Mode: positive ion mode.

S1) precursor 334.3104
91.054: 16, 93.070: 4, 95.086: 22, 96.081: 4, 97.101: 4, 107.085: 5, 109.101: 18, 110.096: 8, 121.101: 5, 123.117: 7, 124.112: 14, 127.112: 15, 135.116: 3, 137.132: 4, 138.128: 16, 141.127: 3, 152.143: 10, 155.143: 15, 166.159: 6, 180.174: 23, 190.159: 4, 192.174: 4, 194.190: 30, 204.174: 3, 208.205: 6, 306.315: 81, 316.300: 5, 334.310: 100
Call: The ion is C22H40NO+. tR 26.8 min.
Annotated peaks: 91.054: C7H7+; 93.070: C7H9+; 95.086: C7H11+; 96.081: C6H10N+; 97.101: C7H13+; 107.085: C8H11+; 109.101: C8H13+; 110.096: C7H12N+; 121.101: C9H13+; 123.117: C9H15+; 124.112: C8H14N+; 127.112: C8H15O+; 137.132: C10H17+ loss of C12H23NO; 138.128: C9H16N+ loss of C13H24O; 152.143: C10H18N+ loss of C12H22O; 155.143: C10H19O+ loss of C12H21N; 166.159: C11H20N+ loss of C11H20O; 180.174: C12H22N+ loss of C10H18O; 190.159: C13H20N+ loss of C9H20O; 192.174: C13H22N+ loss of C9H18O; 194.190: C13H24N+ loss of C9H16O; 208.205: C14H26N+ loss of C8H14O; 306.315: C21H40N+ loss of CO; 316.300: C22H38N+ loss of H2O; 334.310: C22H40NO+ precursor

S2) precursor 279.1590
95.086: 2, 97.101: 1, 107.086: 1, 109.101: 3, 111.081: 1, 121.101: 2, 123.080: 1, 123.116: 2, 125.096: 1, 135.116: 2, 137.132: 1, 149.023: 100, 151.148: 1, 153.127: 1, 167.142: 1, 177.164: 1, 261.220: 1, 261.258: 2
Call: Level 3: C16H22O4 | [M+H]+ | Dibutyl phthalate or isomer | CCCCOC(=O)c1ccccc1C(=O)OCCCC. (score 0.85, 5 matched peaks). tR 27.2 min.
Annotated peaks: 95.086: C7H11+ loss of C9H12O4; 109.101: C8H13+ loss of C8H10O4; 121.101: C9H13+ loss of C7H10O4; 123.080: C8H11O+ loss of C8H12O3; 123.116: C9H15+ loss of C7H8O4; 125.096: C8H13O+ loss of C8H10O3; 135.116: C10H15+ loss of C6H8O4; 137.132: C10H17+ loss of C6H6O4; 149.023: C8H5O3+ loss of C8H18O; 153.127: C10H17O+ loss of C6H6O3

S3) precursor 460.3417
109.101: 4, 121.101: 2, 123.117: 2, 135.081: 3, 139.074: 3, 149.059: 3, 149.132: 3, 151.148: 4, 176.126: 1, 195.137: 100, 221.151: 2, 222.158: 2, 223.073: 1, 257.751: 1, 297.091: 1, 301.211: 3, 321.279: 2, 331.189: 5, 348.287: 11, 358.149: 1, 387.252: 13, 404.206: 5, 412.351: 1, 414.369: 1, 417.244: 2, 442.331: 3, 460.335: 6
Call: The ion is C28H46NO4+. tR 26.6 min.
Annotated peaks: 109.101: C8H13+; 195.137: C12H19O2+; 331.189: C20H27O4+ loss of C8H19N; 348.287: C22H38NO2+ loss of C6H8O2; 387.252: C24H35O4+ loss of C4H11N

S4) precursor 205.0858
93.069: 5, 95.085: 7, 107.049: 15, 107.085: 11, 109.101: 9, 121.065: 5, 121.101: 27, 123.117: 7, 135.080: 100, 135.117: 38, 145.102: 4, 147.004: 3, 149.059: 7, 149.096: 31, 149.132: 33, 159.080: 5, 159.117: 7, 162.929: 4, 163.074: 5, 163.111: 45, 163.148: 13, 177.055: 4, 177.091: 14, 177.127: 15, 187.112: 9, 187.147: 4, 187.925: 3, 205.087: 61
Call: The ion is C12H13O3+. tR 27.3 min.
Annotated peaks: 93.069: C7H9+ loss of C5H4O3; 107.049: C7H7O+ loss of C5H6O2; 107.085: C8H11+ loss of C4H2O3; 121.065: C8H9O+ loss of C4H4O2; 121.101: C9H13+ loss of C3O3; 135.080: C9H11O+ loss of C3H2O2; 149.059: C9H9O2+ loss of C3H4O; 149.096: C10H13O+ loss of C2O2; 159.080: C11H11O+ loss of CH2O2; 163.074: C10H11O2+ loss of C2H2O; 177.091: C11H13O2+ loss of CO; 205.087: C12H13O3+ precursor

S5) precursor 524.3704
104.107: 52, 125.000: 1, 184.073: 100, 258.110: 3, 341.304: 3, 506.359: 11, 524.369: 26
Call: Fragments are those of a lysophosphatidylcholine. Mass fits LPC 18:0, C26H54NO7P, as [M+H]+. tR 26.4 min.
Annotated peaks: 104.107: C5H14NO+; 184.073: C5H15NO4P+; 506.359: C26H53NO6P+ loss of H2O; 524.369: C26H55NO7P+ precursor

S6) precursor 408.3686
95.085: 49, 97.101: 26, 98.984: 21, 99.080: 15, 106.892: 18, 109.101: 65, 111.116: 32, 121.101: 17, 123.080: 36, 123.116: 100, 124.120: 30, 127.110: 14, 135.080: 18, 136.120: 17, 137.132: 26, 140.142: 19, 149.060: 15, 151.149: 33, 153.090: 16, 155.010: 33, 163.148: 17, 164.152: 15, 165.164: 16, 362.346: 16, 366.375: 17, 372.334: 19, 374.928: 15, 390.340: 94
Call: The ion is C22H50NO5+. This ion alone may not settle the call. tR 25.9 min.
Annotated peaks: 95.085: C7H11+; 97.101: C7H13+; 99.080: C6H11O+; 109.101: C8H13+; 111.116: C8H15+; 121.101: C9H13+; 123.080: C8H11O+; 123.116: C9H15+; 127.110: C8H15O+; 135.080: C9H11O+; 137.132: C10H17+; 151.149: C11H19+; 153.090: C9H13O2+; 163.148: C12H19+; 165.164: C12H21+

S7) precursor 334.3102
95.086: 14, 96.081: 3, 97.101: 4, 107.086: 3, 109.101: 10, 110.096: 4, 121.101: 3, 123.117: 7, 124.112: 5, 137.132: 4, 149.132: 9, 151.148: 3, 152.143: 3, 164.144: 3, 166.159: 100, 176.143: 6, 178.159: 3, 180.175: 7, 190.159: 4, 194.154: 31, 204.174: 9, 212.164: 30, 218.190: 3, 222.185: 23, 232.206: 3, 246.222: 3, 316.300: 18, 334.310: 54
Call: The ion is C22H40NO+. tR 27.9 min.
Annotated peaks: 95.086: C7H11+; 97.101: C7H13+; 109.101: C8H13+; 110.096: C7H12N+; 123.117: C9H15+; 124.112: C8H14N+; 137.132: C10H17+ loss of C12H23NO; 149.132: C11H17+ loss of C11H23NO; 166.159: C11H20N+ loss of C11H20O; 176.143: C12H18N+ loss of C10H22O; 180.175: C12H22N+ loss of C10H18O; 194.154: C12H20NO+ loss of C10H20; 204.174: C14H22N+ loss of C8H18O; 222.185: C14H24NO+ loss of C8H16; 316.300: C22H38N+ loss of H2O; 334.310: C22H40NO+ precursor

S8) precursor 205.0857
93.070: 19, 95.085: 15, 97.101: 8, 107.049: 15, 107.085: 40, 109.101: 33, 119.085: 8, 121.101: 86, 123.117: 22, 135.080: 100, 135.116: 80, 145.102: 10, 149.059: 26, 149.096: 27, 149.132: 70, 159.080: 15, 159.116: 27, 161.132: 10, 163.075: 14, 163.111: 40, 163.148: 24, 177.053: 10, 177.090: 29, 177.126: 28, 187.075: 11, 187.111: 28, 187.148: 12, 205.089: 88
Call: The ion is C12H13O3+. tR 26.3 min.
Annotated peaks: 93.070: C7H9+ loss of C5H4O3; 107.049: C7H7O+ loss of C5H6O2; 107.085: C8H11+ loss of C4H2O3; 119.085: C9H11+ loss of C3H2O3; 121.101: C9H13+ loss of C3O3; 135.080: C9H11O+ loss of C3H2O2; 149.059: C9H9O2+ loss of C3H4O; 149.096: C10H13O+ loss of C2O2; 159.080: C11H11O+ loss of CH2O2; 163.075: C10H11O2+ loss of C2H2O; 177.053: C10H9O3+ loss of C2H4; 177.090: C11H13O2+ loss of CO; 187.075: C12H11O2+ loss of H2O

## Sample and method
Organism or sample type: Homo sapiens
Mass spectrometer: LTQ Orbitrap Velos
Time: 24 h
Method: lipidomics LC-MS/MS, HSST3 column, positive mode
Material: primary lung fibroblasts
Treatment: icMERS-CoV infection
Dataset: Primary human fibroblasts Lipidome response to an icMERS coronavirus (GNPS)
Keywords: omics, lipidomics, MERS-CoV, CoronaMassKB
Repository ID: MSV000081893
